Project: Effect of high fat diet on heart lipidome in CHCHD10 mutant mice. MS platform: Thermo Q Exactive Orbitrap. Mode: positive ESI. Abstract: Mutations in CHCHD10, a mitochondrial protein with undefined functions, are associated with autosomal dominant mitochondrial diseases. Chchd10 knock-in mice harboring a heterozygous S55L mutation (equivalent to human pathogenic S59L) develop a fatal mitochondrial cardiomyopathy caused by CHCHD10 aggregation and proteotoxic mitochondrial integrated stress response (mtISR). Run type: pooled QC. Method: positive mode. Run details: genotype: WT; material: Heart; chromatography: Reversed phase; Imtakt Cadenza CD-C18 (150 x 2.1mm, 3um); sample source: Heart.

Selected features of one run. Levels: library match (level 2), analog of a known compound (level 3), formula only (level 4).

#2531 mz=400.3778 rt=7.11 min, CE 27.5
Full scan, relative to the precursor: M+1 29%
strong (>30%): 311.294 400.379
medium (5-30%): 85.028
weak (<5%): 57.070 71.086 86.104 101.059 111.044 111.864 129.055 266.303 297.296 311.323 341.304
Ion C24H50NO3+, likely [M]+ of C24H50NO3; structure open.
Ranked candidates for C24H50NO3 [M]+: 2-hydroxyethyl-dimethyl-(2-octadecanoyloxyethyl)azanium, CCCCCCCCCCCCCCCCCC(=O)OCC[N+](C)(C)CCO 0.49; other 0.51
Peak formulas, by exact mass: m/z 400.379 C24H50NO3+ (precursor); m/z 311.294 C20H39O2+; m/z 85.028 C4H5O2+

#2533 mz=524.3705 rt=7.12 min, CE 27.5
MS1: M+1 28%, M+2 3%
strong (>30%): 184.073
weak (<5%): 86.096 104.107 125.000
The ion is C26H55NO7P+. Class: Glycerophospholipids.

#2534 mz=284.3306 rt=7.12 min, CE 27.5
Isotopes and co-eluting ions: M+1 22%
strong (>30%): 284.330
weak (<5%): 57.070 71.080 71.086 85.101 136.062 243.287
The ion is C19H42N+.
Peak formulas, by exact mass: m/z 284.330 C19H42N+ (precursor); m/z 85.101 C6H13+; m/z 71.086 C5H11+; m/z 57.070 C4H9+

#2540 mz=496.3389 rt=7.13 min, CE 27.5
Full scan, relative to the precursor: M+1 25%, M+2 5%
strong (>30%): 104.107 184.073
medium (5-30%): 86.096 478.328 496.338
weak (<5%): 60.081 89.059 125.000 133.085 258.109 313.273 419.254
Lipid: LPC 16:0 (C24H50NO7P, [M+H]+). Branching and the place of the chain on the backbone are not determined.
Peak formulas, by exact mass: m/z 496.338 C24H51NO7P+ (precursor); m/z 478.328 C24H49NO6P+; m/z 104.107 C5H14NO+; m/z 86.096 C5H12N+

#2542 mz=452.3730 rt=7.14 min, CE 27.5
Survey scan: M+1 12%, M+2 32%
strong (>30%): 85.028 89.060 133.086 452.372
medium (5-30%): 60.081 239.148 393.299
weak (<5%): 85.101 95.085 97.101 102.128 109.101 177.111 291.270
CAR 20:2, C27H49NO4, [M+H]+; acylcarnitine by its class-specific fragments. Double-bond position and branching are not determined.
Peak formulas, by exact mass: m/z 452.372 C27H50NO4+ (precursor); m/z 393.299 C24H41O4+; m/z 97.101 C7H13+; m/z 85.028 C4H5O2+; m/z 60.081 C3H10N+

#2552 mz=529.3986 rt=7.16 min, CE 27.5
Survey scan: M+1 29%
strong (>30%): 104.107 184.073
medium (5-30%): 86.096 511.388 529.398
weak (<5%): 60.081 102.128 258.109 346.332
The ion is best explained as C32H53N2O4+.
Peak formulas, by exact mass: m/z 529.398 C32H53N2O4+ (precursor); m/z 511.388 C32H51N2O3+; m/z 104.107 C5H14NO+; m/z 86.096 C5H12N+

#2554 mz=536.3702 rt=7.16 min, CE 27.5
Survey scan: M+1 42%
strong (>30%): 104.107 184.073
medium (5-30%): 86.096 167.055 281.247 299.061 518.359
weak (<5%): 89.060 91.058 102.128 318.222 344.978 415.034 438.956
Lipid: LPC 19:1 (C27H54NO7P, [M+H]+).
Peak formulas, by exact mass: m/z 518.359 C27H53NO6P+; m/z 281.247 C18H33O2+; m/z 104.107 C5H14NO+; m/z 86.096 C5H12N+

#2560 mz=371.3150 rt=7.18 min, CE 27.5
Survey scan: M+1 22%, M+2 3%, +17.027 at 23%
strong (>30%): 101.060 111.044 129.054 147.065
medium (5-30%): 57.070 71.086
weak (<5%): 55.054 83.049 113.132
[M+H]+ of Di(2-ethylhexyl) adipate (C22H42O4); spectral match. C(CCC)C(CC)COC(=O)CCCCC(=O)OCC(CC)CCCC.
Peak formulas, by exact mass: m/z 147.065 C6H11O4+; m/z 129.054 C6H9O3+; m/z 111.044 C6H7O2+; m/z 101.060 C5H9O2+; m/z 71.086 C5H11+; m/z 57.070 C4H9+; m/z 55.054 C4H7+

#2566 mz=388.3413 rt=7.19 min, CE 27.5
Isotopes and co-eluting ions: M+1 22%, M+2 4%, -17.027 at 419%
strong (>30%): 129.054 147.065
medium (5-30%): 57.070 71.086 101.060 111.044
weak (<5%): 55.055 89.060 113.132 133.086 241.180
The ion is C22H46NO4+.
Peak formulas, by exact mass: m/z 147.065 C6H11O4+; m/z 129.054 C6H9O3+; m/z 111.044 C6H7O2+; m/z 101.060 C5H9O2+; m/z 71.086 C5H11+; m/z 57.070 C4H9+

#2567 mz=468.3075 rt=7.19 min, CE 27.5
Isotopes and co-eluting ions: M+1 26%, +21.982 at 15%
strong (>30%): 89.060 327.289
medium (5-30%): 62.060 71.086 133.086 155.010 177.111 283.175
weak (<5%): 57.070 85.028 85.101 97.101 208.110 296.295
[M+H]+ of LPE 17:0, C22H46NO7P (rule-based lipid annotation). Branching and the place of the chain on the backbone are not determined.
Peak formulas, by exact mass: m/z 327.289 C20H39O3+; m/z 177.111 C8H17O4+; m/z 155.010 C3H8O5P+; m/z 133.086 C6H13O3+; m/z 89.060 C4H9O2+; m/z 85.101 C6H13+; m/z 71.086 C5H11+; m/z 62.060 C2H8NO+; m/z 57.070 C4H9+

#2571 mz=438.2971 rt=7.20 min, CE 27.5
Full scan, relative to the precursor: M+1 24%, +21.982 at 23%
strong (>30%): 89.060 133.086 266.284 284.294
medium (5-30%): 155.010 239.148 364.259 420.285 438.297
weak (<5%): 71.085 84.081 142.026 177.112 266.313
[M+H]+ of C21H44NO6P. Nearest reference: LPE O-16:1; the fit is partial.
Peak formulas, by exact mass: m/z 438.297 C21H45NO6P+ (precursor); m/z 284.294 C18H38NO+; m/z 266.284 C18H36N+

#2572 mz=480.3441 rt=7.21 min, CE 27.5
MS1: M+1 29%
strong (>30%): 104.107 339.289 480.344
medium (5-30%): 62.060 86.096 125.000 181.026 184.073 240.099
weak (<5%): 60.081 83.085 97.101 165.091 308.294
Ion C24H51NO6P+, likely [M+H]+ of C24H50NO6P; structure open.
Peak formulas, by exact mass: m/z 480.344 C24H51NO6P+ (precursor); m/z 339.289 C21H39O3+; m/z 240.099 C8H19NO5P+; m/z 181.026 C5H10O5P+; m/z 125.000 C2H6O4P+; m/z 104.107 C5H14NO+; m/z 86.096 C5H12N+; m/z 62.060 C2H8NO+

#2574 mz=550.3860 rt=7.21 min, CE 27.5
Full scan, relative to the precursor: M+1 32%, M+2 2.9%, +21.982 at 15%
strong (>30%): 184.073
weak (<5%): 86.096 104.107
Lipid LPC 20:1 (C28H56NO7P, [M+H]+); chains and positions are not fixed.

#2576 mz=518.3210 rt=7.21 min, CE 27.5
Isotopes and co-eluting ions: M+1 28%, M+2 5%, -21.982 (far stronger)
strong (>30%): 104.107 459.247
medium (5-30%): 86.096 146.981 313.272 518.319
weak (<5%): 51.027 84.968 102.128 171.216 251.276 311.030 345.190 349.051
[M+Na]+ of LPC 16:0, C24H50NO7P; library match, given at the level the spectrum supports.
Peak formulas, by exact mass: m/z 518.319 C24H50NNaO7P+ (precursor); m/z 459.247 C21H41NaO7P+; m/z 313.272 C19H37O3+; m/z 146.981 C2H5NaO4P+; m/z 104.107 C5H14NO+; m/z 86.096 C5H12N+

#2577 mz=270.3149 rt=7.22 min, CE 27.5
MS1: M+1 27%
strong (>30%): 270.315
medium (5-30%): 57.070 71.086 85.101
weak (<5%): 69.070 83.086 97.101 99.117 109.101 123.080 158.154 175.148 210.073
The ion is C18H40N+.
Peak formulas, by exact mass: m/z 270.315 C18H40N+ (precursor); m/z 99.117 C7H15+; m/z 97.101 C7H13+; m/z 85.101 C6H13+; m/z 71.086 C5H11+; m/z 57.070 C4H9+

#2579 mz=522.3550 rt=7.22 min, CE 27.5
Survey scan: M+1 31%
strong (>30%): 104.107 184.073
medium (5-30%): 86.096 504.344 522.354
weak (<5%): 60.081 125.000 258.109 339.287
[M+H]+ of LPC 18:1, C26H52NO7P (rule-based lipid annotation).
Peak formulas, by exact mass: m/z 522.354 C26H53NO7P+ (precursor); m/z 504.344 C26H51NO6P+; m/z 104.107 C5H14NO+; m/z 86.096 C5H12N+

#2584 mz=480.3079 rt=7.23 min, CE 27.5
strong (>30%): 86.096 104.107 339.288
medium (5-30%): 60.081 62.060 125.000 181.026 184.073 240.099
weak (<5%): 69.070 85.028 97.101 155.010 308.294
The ion is C23H47NO7P+. Class: Glycerophospholipids.
Peak formulas, by exact mass: m/z 339.288 C21H39O3+; m/z 308.294 C20H38NO+; m/z 240.099 C8H19NO5P+; m/z 181.026 C5H10O5P+; m/z 125.000 C2H6O4P+; m/z 104.107 C5H14NO+; m/z 86.096 C5H12N+; m/z 85.028 C4H5O2+; m/z 62.060 C2H8NO+; m/z 60.081 C3H10N+

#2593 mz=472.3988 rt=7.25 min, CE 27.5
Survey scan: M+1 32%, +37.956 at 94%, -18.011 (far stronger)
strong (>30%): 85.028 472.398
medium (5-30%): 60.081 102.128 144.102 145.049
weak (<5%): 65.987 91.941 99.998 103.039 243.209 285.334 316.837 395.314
CAR 20:0;O, C27H53NO5, [M+H]+; acylcarnitine by its class-specific fragments. The places of the oxygens and of any double bond are not determined.
Peak formulas, by exact mass: m/z 472.398 C27H54NO5+ (precursor); m/z 145.049 C6H9O4+; m/z 144.102 C7H14NO2+; m/z 102.128 C6H16N+; m/z 85.028 C4H5O2+; m/z 60.081 C3H10N+

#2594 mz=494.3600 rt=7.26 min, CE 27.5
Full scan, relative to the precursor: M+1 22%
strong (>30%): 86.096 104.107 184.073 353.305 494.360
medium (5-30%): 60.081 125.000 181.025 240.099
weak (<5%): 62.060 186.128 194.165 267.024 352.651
Ion C25H53NO6P+, likely [M+H]+ of C25H52NO6P; structure open. Class: Glycerophospholipids.
Peak formulas, by exact mass: m/z 494.360 C25H53NO6P+ (precursor); m/z 353.305 C22H41O3+; m/z 240.099 C8H19NO5P+; m/z 181.025 C5H10O5P+; m/z 125.000 C2H6O4P+; m/z 104.107 C5H14NO+; m/z 86.096 C5H12N+; m/z 60.081 C3H10N+

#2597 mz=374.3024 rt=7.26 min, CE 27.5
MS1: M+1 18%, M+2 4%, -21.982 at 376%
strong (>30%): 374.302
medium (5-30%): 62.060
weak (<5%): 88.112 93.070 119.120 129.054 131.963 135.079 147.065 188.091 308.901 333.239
The ion is C22H41NNaO2+. This ion alone may not settle the call.
Peak formulas, by exact mass: m/z 374.302 C22H41NNaO2+ (precursor); m/z 135.079 C9H11O+; m/z 93.070 C7H9+; m/z 88.112 C5H14N+; m/z 62.060 C2H8NO+

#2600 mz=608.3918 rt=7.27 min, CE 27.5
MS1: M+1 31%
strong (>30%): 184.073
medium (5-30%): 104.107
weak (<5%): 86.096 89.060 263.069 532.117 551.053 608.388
The ion is C30H59NO9P+.
Peak formulas, by exact mass: m/z 608.388 C30H59NO9P+ (precursor); m/z 104.107 C5H14NO+

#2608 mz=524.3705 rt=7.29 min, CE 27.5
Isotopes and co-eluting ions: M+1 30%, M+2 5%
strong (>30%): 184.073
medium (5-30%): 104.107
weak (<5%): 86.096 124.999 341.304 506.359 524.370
LPC 18:0, C26H54NO7P, [M+H]+; lysophosphatidylcholine by its class-specific fragments.
Peak formulas, by exact mass: m/z 524.370 C26H55NO7P+ (precursor); m/z 104.107 C5H14NO+

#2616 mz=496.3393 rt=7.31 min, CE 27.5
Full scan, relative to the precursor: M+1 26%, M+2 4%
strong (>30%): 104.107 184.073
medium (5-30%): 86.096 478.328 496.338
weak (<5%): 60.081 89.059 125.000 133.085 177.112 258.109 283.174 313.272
LPC 16:0, C24H50NO7P, [M+H]+; lysophosphatidylcholine by its class-specific fragments.
Peak formulas, by exact mass: m/z 496.338 C24H51NO7P+ (precursor); m/z 478.328 C24H49NO6P+; m/z 104.107 C5H14NO+; m/z 86.096 C5H12N+

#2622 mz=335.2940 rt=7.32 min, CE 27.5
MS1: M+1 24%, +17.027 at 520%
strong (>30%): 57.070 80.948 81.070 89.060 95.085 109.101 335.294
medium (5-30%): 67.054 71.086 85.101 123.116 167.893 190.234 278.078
The ion is C22H39O2+.
Peak formulas, by exact mass: m/z 335.294 C22H39O2+ (precursor); m/z 123.116 C9H15+; m/z 109.101 C8H13+; m/z 95.085 C7H11+; m/z 85.101 C6H13+; m/z 81.070 C6H9+; m/z 71.086 C5H11+; m/z 67.054 C5H7+; m/z 57.070 C4H9+

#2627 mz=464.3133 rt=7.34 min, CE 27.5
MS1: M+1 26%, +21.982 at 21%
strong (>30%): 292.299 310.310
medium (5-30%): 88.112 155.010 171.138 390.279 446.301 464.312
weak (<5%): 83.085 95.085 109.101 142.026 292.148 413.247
[M+H]+ of C23H46NO6P. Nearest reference: LPE O-18:2; the fit is partial. Double-bond position and branching are not determined.
Peak formulas, by exact mass: m/z 464.312 C23H47NO6P+ (precursor); m/z 446.301 C23H45NO5P+; m/z 310.310 C20H40NO+; m/z 292.299 C20H38N+; m/z 155.010 C3H8O5P+; m/z 142.026 C2H9NO4P+; m/z 109.101 C8H13+; m/z 95.085 C7H11+; m/z 83.085 C6H11+

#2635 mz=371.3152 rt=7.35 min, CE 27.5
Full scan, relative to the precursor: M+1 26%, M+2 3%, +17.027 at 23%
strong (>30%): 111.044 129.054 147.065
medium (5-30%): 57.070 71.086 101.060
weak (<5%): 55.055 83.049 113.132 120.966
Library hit: Di(2-ethylhexyl) adipate; C22H42O4; [M+H]+; CCCCC(CC)COC(=O)CCCCC(=O)OCC(CC)CCCC.
Peak formulas, by exact mass: m/z 147.065 C6H11O4+; m/z 129.054 C6H9O3+; m/z 111.044 C6H7O2+; m/z 101.060 C5H9O2+; m/z 71.086 C5H11+; m/z 57.070 C4H9+; m/z 55.055 C4H7+

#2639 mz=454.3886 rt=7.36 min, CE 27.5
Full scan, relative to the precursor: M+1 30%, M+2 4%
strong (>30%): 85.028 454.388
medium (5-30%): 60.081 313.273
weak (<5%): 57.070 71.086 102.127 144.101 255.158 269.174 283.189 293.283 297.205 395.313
Level 3: CAR 20:1 | C27H51NO4 | [M+H]+.
Peak formulas, by exact mass: m/z 454.388 C27H52NO4+ (precursor); m/z 313.273 C19H37O3+; m/z 102.127 C6H16N+; m/z 85.028 C4H5O2+; m/z 60.081 C3H10N+

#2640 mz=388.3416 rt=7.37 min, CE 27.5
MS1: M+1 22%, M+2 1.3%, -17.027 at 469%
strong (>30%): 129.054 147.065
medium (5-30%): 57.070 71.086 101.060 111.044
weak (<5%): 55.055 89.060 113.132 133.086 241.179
The ion is C22H46NO4+.
Peak formulas, by exact mass: m/z 147.065 C6H11O4+; m/z 129.054 C6H9O3+; m/z 111.044 C6H7O2+; m/z 101.060 C5H9O2+; m/z 71.086 C5H11+; m/z 57.070 C4H9+

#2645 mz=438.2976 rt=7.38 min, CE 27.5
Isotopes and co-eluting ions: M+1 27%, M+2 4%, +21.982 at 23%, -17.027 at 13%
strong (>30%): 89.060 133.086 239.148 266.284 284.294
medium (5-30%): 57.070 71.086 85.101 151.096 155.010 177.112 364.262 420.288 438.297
Tentative: LPE O-16:1 (C21H44NO6P, [M+H]+).
Peak formulas, by exact mass: m/z 438.297 C21H45NO6P+ (precursor); m/z 284.294 C18H38NO+; m/z 266.284 C18H36N+; m/z 85.101 C6H13+

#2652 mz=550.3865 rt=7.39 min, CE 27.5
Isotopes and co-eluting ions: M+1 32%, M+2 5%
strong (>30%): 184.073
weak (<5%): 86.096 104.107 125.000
Lipid LPC 20:1 (C28H56NO7P, [M+H]+); chains and positions are not fixed.

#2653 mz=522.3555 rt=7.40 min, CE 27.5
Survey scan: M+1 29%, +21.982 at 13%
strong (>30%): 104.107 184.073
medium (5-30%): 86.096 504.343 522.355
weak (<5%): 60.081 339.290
LPC 18:1, C26H52NO7P, [M+H]+; lysophosphatidylcholine by its class-specific fragments.
Peak formulas, by exact mass: m/z 522.355 C26H53NO7P+ (precursor); m/z 504.343 C26H51NO6P+; m/z 104.107 C5H14NO+; m/z 86.096 C5H12N+

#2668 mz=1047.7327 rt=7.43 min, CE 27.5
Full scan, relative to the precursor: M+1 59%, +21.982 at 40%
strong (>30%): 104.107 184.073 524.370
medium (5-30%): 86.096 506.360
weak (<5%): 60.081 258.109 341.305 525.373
The ion is C52H109N2O14P2+. Class: Glycerophospholipids.
Peak formulas, by exact mass: m/z 506.360 C26H53NO6P+; m/z 104.107 C5H14NO+; m/z 86.096 C5H12N+

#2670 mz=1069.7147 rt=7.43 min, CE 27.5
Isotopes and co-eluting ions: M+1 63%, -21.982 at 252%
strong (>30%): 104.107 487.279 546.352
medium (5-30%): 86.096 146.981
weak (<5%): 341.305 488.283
The ion is C52H108N2NaO14P2+. Class: Glycerophospholipids.
Peak formulas, by exact mass: m/z 146.981 C2H5NaO4P+; m/z 104.107 C5H14NO+; m/z 86.096 C5H12N+
